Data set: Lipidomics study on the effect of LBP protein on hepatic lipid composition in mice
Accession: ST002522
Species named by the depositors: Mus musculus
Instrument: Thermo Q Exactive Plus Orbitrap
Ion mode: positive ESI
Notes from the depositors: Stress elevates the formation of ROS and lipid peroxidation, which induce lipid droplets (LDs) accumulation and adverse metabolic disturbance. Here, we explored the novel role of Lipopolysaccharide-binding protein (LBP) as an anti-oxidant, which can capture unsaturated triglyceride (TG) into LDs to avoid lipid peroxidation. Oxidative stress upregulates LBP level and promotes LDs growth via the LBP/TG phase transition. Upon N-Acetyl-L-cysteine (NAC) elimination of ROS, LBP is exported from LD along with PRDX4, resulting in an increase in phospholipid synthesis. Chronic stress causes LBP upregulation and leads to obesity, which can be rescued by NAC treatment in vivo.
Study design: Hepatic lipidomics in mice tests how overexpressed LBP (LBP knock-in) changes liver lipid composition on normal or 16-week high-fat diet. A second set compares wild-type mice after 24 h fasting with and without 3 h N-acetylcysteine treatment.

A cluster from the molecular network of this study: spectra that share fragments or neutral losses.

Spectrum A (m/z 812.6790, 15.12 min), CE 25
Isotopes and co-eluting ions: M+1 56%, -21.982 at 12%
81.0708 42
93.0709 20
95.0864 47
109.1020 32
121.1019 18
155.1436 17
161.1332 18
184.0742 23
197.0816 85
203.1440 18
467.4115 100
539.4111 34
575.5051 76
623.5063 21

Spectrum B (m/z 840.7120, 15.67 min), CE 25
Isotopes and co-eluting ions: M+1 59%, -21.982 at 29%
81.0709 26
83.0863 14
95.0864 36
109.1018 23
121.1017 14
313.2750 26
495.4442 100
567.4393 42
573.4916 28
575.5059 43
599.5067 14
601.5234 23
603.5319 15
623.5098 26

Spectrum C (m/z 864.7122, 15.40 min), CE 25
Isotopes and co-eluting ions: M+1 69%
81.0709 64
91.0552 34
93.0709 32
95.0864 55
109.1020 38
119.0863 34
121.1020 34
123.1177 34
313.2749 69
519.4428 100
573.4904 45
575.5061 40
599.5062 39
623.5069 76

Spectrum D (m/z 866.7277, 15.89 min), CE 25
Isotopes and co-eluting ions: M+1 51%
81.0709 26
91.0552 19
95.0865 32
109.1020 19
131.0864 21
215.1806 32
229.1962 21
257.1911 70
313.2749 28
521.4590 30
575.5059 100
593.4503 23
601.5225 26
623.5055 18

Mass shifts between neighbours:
D = A +C4H6 (54.0486)
D = C +H2 (2.0154)
C = B +C2 (24.0002)

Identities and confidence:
A: Level 3: TG 48:6 | C51H86O6 | [M+NH4]+.
D: The ion is C55H96NO6+. Class: Glycerolipids. (p = 0.95)
C: Level 3: TG 52:8 | C55H90O6 | [M+NH4]+. Only the total of carbons and double bonds is known.
B: Likely formula C53H90O6 ([M+NH4]+, ion C53H94NO6+). Class: Glycerolipids. (p = 0.97)
